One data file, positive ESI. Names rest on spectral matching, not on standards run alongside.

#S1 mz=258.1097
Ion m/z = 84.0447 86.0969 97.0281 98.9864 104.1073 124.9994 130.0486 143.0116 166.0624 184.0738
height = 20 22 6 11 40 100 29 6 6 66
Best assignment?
[M+H]+ of C8H20NO6P. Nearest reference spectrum Glycero-3-phosphocholine, C[N+](C)(C)CCOP(=O)([O-])OCC(O)CO; the fit is partial, so an isomer is as likely. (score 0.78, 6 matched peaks). tR 20 s.
Assigned peaks: m/z 86.0969 C5H12N+ (C3H9O6P lost); m/z 104.1073 C5H14NO+ (C3H7O5P lost); m/z 124.9994 C2H6O4P+ (C6H15NO2 lost); m/z 166.0624 C5H13NO3P+ (C3H8O3 lost); m/z 184.0738 C5H15NO4P+ (C3H6O2 lost)

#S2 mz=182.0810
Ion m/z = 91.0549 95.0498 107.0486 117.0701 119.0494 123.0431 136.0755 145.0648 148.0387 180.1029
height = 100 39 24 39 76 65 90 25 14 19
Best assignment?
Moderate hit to Tyrosine, OC(=O)C(N)Cc1ccc(O)cc1; C9H11NO3 as [M+H]+. The formula is firmer than the structure. The isomer 3-Hydroxyphenylalanine (NC(Cc1cccc(O)c1)C(=O)O) fits about as well. tR 25 s.
Assigned peaks: m/z 91.0549 C7H7+ (C2H5NO3 lost); m/z 95.0498 C6H7O+ (C3H5NO2 lost); m/z 107.0486 C7H7O+ (C2H5NO2 lost); m/z 119.0494 C8H7O+ (CH5NO2 lost); m/z 136.0755 C8H10NO+ (CH2O2 lost)

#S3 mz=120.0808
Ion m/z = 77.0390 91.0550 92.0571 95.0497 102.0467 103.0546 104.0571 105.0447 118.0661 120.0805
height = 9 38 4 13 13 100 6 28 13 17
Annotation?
Ion formula C8H10N+; adduct and structure open. tR 29 s.
Assigned peaks: m/z 77.0390 C6H5+ (C2H5N lost); m/z 91.0550 C7H7+ (CH3N lost); m/z 102.0467 C8H6+•; m/z 103.0546 C8H7+ (NH3 lost); m/z 120.0805 C8H10N+ precursor

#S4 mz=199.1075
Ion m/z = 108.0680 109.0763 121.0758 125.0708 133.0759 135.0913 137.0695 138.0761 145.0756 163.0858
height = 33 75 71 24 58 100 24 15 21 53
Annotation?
C9H15N2O3+; most likely C9H14N2O3 as [M+H]+. No structure assigned. tR 30 s.
Chance of each structure for C9H14N2O3 [M+H]+: 2-Methyl-3-(2',3',4'-trihydroxybutyl)pyrazine, Cc1nccnc1CC(O)C(O)CO: 36%; 4-(6-methylpyrazin-2-yl)butane-1,2,3-triol, Cc1cncc(CC(O)C(O)CO)n1: 17%; not listed: 47%
Assigned peaks: m/z 108.0680 C6H8N2+•; m/z 109.0763 C6H9N2+ (C3H6O3 lost); m/z 121.0758 C7H9N2+ (C2H6O3 lost); m/z 125.0708 C6H9N2O+ (C3H6O2 lost); m/z 133.0759 C8H9N2+ (CH6O3 lost); m/z 135.0913 C8H11N2+ (CH2O2 + H2O lost); m/z 145.0756 C9H9N2+ (3 H2O lost); m/z 163.0858 C9H11N2O+ (2 H2O lost)

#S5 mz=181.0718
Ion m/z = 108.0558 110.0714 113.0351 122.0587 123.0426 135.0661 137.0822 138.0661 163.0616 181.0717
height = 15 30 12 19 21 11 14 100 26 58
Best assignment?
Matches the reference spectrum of Theobromine. Formula C7H8N4O2, ion [M+H]+, structure Cn1cnc2c1c(=O)[nH]c(=O)n2C. No standard was run, so an isomer is possible. tR 32 s.
Assigned peaks: m/z 108.0558 C5H6N3+ (C2H3NO2 lost); m/z 110.0714 C5H8N3+ (C2HNO2 lost); m/z 113.0351 C4H5N2O2+ (C3H4N2 lost); m/z 122.0587 C5H6N4+•; m/z 123.0426 C5H5N3O+•; m/z 135.0661 C6H7N4+ (CH2O2 lost); m/z 137.0822 C6H9N4+ (CO2 lost); m/z 138.0661 C6H8N3O+ (HNCO lost); m/z 163.0616 C7H7N4O+ (H2O lost); m/z 181.0717 C7H9N4O2+ precursor

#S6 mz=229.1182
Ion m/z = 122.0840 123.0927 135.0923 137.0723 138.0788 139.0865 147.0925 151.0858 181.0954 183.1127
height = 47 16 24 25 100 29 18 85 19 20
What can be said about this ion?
C10H17N2O4+; most likely C10H16N2O4 as [M+H]+. No structure assigned. Class: Diazines. tR 33 s.
Chance of each structure for C10H16N2O4 [M+H]+: 1-(5,6-dimethylpyrazin-2-yl)butane-1,2,3,4-tetrol, Cc1ncc(C(O)C(O)C(O)CO)nc1C: 19%; not listed: 81%
Assigned peaks: m/z 122.0840 C7H10N2+•; m/z 123.0927 C7H11N2+ (C3H6O4 lost); m/z 135.0923 C8H11N2+ (C2H6O4 lost); m/z 138.0788 C7H10N2O+•; m/z 139.0865 C7H11N2O+ (C3H6O3 lost); m/z 147.0925 C9H11N2+ (CH6O4 lost); m/z 151.0858 C8H11N2O+ (C2H6O3 lost); m/z 183.1127 C9H15N2O2+ (CH2O2 lost)

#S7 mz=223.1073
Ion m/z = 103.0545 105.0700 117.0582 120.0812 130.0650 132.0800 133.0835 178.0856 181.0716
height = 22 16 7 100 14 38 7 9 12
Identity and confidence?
C11H15N2O3+; most likely C11H14N2O3 as [M+H]+. No structure assigned. tR 34 s.
Chance of each structure for C11H14N2O3 [M+H]+: Glycyl-phenylalanine, NCC(=O)NC(Cc1ccccc1)C(=O)O: 11%; not listed: 89%
Assigned peaks: m/z 103.0545 C8H7+ (C3H8N2O3 lost); m/z 105.0700 C8H9+ (C3H6N2O3 lost); m/z 120.0812 C8H10N+ (C3H5NO3 lost); m/z 130.0650 C9H8N+ (C2H7NO3 lost); m/z 132.0800 C9H10N+ (C2H5NO3 lost); m/z 178.0856 C10H12NO2+ (CH3NO lost)

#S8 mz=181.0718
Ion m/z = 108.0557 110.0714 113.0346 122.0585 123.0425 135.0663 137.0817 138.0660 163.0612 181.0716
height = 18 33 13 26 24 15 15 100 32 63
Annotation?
Neutral formula C7H8N4O2 ([M+H]+); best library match Theobromine, SMILES Cn1cnc2c1c(=O)[nH]c(=O)n2C. tR 35 s.
Assigned peaks: m/z 108.0557 C5H6N3+ (C2H3NO2 lost); m/z 110.0714 C5H8N3+ (C2HNO2 lost); m/z 113.0346 C4H5N2O2+ (C3H4N2 lost); m/z 122.0585 C5H6N4+•; m/z 123.0425 C5H5N3O+•; m/z 135.0663 C6H7N4+ (CH2O2 lost); m/z 137.0817 C6H9N4+ (CO2 lost); m/z 138.0660 C6H8N3O+ (HNCO lost); m/z 163.0612 C7H7N4O+ (H2O lost); m/z 181.0716 C7H9N4O2+ precursor

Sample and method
Source given for the study: food metagenome
MS platform: maXis
Food description: aztec chocolate dome
Extract: ethanol
Method: C18 RP-UHPLC, positive mode LC-MS/MS, Bruker maXis Impact
Material: Milk_chocolate_candy_plain
Study: GFOP - Food - Plate22 grain complex
